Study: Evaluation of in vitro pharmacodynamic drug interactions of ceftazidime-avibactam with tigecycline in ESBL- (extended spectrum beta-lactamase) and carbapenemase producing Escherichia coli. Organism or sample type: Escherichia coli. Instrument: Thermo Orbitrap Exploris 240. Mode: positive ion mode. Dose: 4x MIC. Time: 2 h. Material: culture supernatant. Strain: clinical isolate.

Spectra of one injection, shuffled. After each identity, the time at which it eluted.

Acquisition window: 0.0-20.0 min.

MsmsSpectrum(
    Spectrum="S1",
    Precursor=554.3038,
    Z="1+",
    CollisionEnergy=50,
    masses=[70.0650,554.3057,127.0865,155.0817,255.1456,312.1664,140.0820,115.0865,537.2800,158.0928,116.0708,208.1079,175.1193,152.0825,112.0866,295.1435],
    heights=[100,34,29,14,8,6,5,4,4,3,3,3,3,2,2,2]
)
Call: C23H40N9O7+; most likely C23H39N9O7 as [M+H]+. No structure assigned. Class: Polypeptides. (p = 0.86). Retention 11.60 min.
Peaks:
  554.3057 = precursor
  312.1664 = C13H22N5O4+
  255.1456 = C11H19N4O3+
  155.0817 = C7H11N2O2+
  140.0820 = C6H10N3O+
  127.0865 = C6H11N2O+
  115.0865 = C5H11N2O+
  70.0650 = C4H8N+
Ranked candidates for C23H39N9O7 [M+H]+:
  CC(NC(=O)C1CCCN1C(=O)CN)C(=O)NCC(=O)N1CCCC1C(=O)NC(CCCN=C(N)N)C(=O)O, p=33%
  other, p=67%

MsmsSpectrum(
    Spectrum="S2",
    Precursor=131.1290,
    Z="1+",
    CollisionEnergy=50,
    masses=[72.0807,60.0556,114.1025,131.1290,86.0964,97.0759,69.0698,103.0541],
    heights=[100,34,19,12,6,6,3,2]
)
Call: Best structure, with high confidence: Agmatine, N=C(N)NCCCCN (C5H14N4, [M+H]+). Class: Organonitrogen compounds. (p = 0.95). Retention 13.14 min.
Peaks:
  131.1290 = precursor
  114.1025 = C5H12N3+
  72.0807 = C4H10N+
Ranked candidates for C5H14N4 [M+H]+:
  Agmatine, N=C(N)NCCCCN, p=95%
  other, p=5%

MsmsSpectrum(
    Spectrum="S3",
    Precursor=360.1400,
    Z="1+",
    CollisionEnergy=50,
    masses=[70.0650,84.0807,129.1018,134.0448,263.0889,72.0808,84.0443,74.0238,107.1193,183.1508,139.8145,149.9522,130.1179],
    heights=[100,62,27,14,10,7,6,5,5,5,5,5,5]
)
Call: Composition C14H22N3O8+; not identified further. Class: Peptidomimetics. (p = 1.00). Retention 12.63 min.
Peaks:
  263.0889 = C12H13N3O4+•
  134.0448 = C4H8NO4+
  129.1018 = C6H13N2O+
  84.0807 = C5H10N+
  84.0443 = C4H6NO+
  74.0238 = C2H4NO2+
  72.0808 = C4H10N+
  70.0650 = C4H8N+

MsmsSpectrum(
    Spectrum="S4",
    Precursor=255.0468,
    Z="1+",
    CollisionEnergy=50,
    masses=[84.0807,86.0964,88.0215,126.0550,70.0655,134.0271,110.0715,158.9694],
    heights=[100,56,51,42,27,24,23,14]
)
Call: C7H15N2O4S2+; most likely C7H14N2O4S2 as [M+H]+. No structure assigned. (p = 0.97). Retention 12.91 min.
Peaks:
  134.0271 = C4H8NO2S+
  126.0550 = C6H8NO2+
  88.0215 = C3H6NS+
  86.0964 = C5H12N+
  84.0807 = C5H10N+
  70.0655 = C4H8N+
Ranked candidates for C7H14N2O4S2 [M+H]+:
  Djenkolic Acid, NC(CSCSCC(N)C(=O)O)C(=O)O, p=46%
  NC(CCSSCC(N)C(=O)O)C(=O)O, p=7%
  other, p=47%

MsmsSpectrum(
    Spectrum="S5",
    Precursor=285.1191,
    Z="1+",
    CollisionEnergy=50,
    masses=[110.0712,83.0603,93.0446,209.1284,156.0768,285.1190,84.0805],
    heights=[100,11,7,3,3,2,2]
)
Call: C11H17N4O5+; most likely C11H16N4O5 as [M+H]+. No structure assigned. Class: Carboxylic acids and derivatives. (p = 0.98). Retention 13.53 min.
Peaks:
  285.1190 = precursor
  110.0712 = C5H8N3+
  93.0446 = C5H5N2+
  83.0603 = C4H7N2+
Ranked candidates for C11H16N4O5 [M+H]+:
  Glutamylhistidine, NC(CCC(=O)O)C(=O)NC(Cc1c[nH]cn1)C(=O)O, p=23%
  other, p=77%

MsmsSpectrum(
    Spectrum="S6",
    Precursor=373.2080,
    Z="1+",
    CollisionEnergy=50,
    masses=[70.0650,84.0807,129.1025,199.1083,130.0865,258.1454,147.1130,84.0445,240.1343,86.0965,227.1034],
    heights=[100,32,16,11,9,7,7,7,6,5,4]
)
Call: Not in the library, but it fragments like PyroGlu-Pro-Lys (NCCCCC(NC(=O)C1CCCN1C(=O)C1CCC(=O)N1)C(=O)O) offset by +18.0106 = +H2O. (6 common, 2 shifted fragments) That gives C16H29N4O6+. Probably water added: a hydrated form, or a less dehydrated ion of the same compound; the site is not known. Retention 13.32 min.
Peaks:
  227.1034 = C10H15N2O4+
  199.1083 = C9H15N2O3+
  147.1130 = C6H15N2O2+
  130.0865 = C6H12NO2+
  129.1025 = C6H13N2O+
  84.0807 = C5H10N+
  84.0445 = C4H6NO+
  70.0650 = C4H8N+

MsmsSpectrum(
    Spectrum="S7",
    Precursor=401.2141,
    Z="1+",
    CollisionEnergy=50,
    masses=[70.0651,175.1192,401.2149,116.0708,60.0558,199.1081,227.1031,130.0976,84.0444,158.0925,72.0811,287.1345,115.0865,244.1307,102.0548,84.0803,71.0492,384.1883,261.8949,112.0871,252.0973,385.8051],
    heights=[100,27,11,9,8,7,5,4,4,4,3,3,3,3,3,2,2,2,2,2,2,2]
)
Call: C16H29N6O6+; most likely C16H28N6O6 as [M+H]+. No structure assigned. (p = 0.98). Retention 13.12 min.
Peaks:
  401.2149 = precursor
  227.1031 = C10H15N2O4+
  199.1081 = C9H15N2O3+
  175.1192 = C6H15N4O2+
  130.0976 = C5H12N3O+
  116.0708 = C5H10NO2+
  84.0444 = C4H6NO+
  70.0651 = C4H8N+

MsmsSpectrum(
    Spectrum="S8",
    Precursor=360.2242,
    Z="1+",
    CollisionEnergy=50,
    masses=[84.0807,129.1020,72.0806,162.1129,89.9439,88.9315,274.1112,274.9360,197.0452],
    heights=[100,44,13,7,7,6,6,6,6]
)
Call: C15H30N5O5+; most likely C15H29N5O5 as [M+H]+. No structure assigned. (p = 0.98). Retention 13.12 min.
Peaks:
  162.1129 = C7H16NO3+
  129.1020 = C6H13N2O+
  84.0807 = C5H10N+
  72.0806 = C4H10N+

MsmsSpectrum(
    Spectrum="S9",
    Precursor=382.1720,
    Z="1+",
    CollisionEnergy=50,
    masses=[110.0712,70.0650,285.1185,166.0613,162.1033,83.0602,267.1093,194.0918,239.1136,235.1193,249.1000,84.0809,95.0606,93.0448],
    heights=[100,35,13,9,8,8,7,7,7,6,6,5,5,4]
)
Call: Composition C16H24N5O6+; not identified further. Class: Polypeptides. (p = 1.00). Retention 12.55 min.
Peaks:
  285.1185 = C11H17N4O5+
  267.1093 = C11H15N4O4+
  239.1136 = C10H15N4O3+
  235.1193 = C11H15N4O2+
  194.0918 = C9H12N3O2+
  166.0613 = C7H8N3O2+
  162.1033 = C9H12N3+
  110.0712 = C5H8N3+
  95.0606 = C5H7N2+
  93.0448 = C5H5N2+
  84.0809 = C5H10N+
  83.0602 = C4H7N2+
  70.0650 = C4H8N+

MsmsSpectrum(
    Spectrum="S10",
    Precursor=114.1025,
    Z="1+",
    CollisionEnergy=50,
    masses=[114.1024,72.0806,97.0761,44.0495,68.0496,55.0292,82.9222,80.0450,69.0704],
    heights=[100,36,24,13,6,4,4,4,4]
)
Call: Composition C5H12N3+; not identified further. (p = 1.00). Retention 13.20 min.
Peaks:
  114.1024 = precursor
  97.0761 = C5H9N2+
  72.0806 = C4H10N+
  68.0496 = C4H6N+
  55.0292 = C2H3N2+
  44.0495 = C2H6N+

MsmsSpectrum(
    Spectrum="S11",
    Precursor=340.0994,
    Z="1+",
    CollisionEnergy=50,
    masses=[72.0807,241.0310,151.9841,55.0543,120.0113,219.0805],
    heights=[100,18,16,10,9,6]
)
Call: C11H22N3O5S2+; most likely C11H21N3O5S2 as [M+H]+. No structure assigned. Class: Carboxylic acids and derivatives. (p = 1.00). Retention 12.33 min.
Peaks:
  241.0310 = C6H13N2O4S2+
  219.0805 = C8H15N2O3S+
  151.9841 = C3H6NO2S2+
  120.0113 = C3H6NO2S+
  72.0807 = C4H10N+
  55.0543 = C4H7+
Ranked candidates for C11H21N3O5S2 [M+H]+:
  CC(C)C(N)C(=O)NC(CSSCC(N)C(=O)O)C(=O)O (in silico), p=20%
  other, p=80%

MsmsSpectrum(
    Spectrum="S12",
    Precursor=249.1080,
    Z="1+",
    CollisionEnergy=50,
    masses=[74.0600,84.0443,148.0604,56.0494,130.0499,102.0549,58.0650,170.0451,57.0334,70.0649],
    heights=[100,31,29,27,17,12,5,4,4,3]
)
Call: Composition C9H17N2O6+; not identified further. Class: Carboxylic acids and derivatives. (p = 1.00). Retention 11.68 min.
Peaks:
  148.0604 = C5H10NO4+
  130.0499 = C5H8NO3+
  102.0549 = C4H8NO2+
  84.0443 = C4H6NO+
  74.0600 = C3H8NO+
  58.0650 = C3H8N+
  56.0494 = C3H6N+

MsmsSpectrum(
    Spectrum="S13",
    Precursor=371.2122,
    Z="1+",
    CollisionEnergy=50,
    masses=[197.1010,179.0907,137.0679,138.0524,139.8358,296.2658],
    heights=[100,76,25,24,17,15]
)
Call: Composition C12H28N8NaO4+; not identified further. Class: Carboxylic acids and derivatives. (p = 0.98). Retention 12.99 min.
Peaks:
  197.1010 = C6H14N4NaO2+
  179.0907 = C6H12N4NaO+
  137.0679 = C5H10N2NaO+

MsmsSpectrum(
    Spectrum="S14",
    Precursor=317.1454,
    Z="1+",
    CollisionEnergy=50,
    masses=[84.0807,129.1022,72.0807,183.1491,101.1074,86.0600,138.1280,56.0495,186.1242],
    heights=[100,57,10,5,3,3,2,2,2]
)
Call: Composition C12H21N4O6+; not identified further. This ion alone may not settle the call. (p = 0.95). Retention 11.68 min.
Peaks:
  183.1491 = C10H19N2O+
  129.1022 = C6H13N2O+
  84.0807 = C5H10N+
  72.0807 = C4H10N+

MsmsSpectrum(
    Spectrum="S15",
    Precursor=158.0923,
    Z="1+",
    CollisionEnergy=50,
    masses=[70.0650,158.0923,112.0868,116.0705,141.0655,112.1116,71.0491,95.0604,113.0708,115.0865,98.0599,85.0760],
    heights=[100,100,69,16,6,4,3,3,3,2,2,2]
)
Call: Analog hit: Arginine | N=C(N)NCCCC(N)C(=O)O | [M+H]+ | delta -17.0265 | -H3N. 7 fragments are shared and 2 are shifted. Ion formula C6H12N3O2+. The scaffold is a hypothesis. Retention 12.97 min.
Peaks:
  158.0923 = precursor
  141.0655 = C6H9N2O2+
  116.0705 = C5H10NO2+
  115.0865 = C5H11N2O+
  113.0708 = C5H9N2O+
  112.0868 = C5H10N3+
  98.0599 = C5H8NO+
  95.0604 = C5H7N2+
  71.0491 = C4H7O+
  70.0650 = C4H8N+

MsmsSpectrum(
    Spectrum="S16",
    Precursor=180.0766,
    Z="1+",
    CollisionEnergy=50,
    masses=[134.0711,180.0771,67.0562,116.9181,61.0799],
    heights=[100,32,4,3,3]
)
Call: C8H10N3O2+; most likely C8H9N3O2 as [M+H]+. No structure assigned. (p = 0.91). Retention 12.16 min.
Peaks:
  180.0771 = precursor
  134.0711 = C7H8N3+
Ranked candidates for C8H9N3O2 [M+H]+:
  5,6,7,8-tetrahydropyrido[3,4-b]pyrazine-7-carboxylic acid, O=C(O)C1Cc2nccnc2CN1, p=21%
  other, p=79%

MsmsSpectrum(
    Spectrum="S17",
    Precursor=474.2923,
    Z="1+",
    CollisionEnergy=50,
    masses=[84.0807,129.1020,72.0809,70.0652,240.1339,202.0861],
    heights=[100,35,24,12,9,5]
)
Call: Composition C21H40N5O7+; not identified further. (p = 0.97). Retention 11.85 min.
Peaks:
  240.1339 = C11H18N3O3+
  202.0861 = C12H12NO2+
  129.1020 = C6H13N2O+
  84.0807 = C5H10N+
  72.0809 = C4H10N+
  70.0652 = C4H8N+

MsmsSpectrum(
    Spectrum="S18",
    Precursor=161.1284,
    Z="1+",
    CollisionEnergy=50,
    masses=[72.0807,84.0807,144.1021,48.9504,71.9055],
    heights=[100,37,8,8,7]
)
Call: Composition C7H17N2O2+; not identified further. Class: Carboxylic acids and derivatives. (p = 1.00). Retention 13.26 min.
Peaks:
  144.1021 = C7H14NO2+
  84.0807 = C5H10N+
  72.0807 = C4H10N+

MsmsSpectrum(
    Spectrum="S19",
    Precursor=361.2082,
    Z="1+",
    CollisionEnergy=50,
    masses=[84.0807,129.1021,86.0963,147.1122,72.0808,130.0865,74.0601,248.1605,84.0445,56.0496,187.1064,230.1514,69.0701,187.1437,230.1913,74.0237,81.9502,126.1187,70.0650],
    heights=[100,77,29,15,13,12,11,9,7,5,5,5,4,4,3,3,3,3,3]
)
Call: C15H29N4O6+; most likely C15H28N4O6 as [M+H]+. No structure assigned. Class: Polypeptides. (p = 0.95). Retention 11.75 min.
Peaks:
  248.1605 = C10H22N3O4+
  187.1437 = C9H19N2O2+
  147.1122 = C6H15N2O2+
  130.0865 = C6H12NO2+
  129.1021 = C6H13N2O+
  86.0963 = C5H12N+
  84.0807 = C5H10N+
  84.0445 = C4H6NO+
  74.0601 = C3H8NO+
  72.0808 = C4H10N+
  69.0701 = C5H9+
  56.0496 = C3H6N+

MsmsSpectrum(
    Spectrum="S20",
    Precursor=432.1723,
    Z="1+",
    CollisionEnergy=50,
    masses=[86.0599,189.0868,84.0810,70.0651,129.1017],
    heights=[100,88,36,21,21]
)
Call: C16H26N5O9+; most likely C16H25N5O9 as [M+H]+. No structure assigned. (p = 0.97). Retention 12.53 min.
Peaks:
  189.0868 = C7H13N2O4+
  129.1017 = C6H13N2O+
  86.0599 = C4H8NO+
  84.0810 = C5H10N+
  70.0651 = C4H8N+
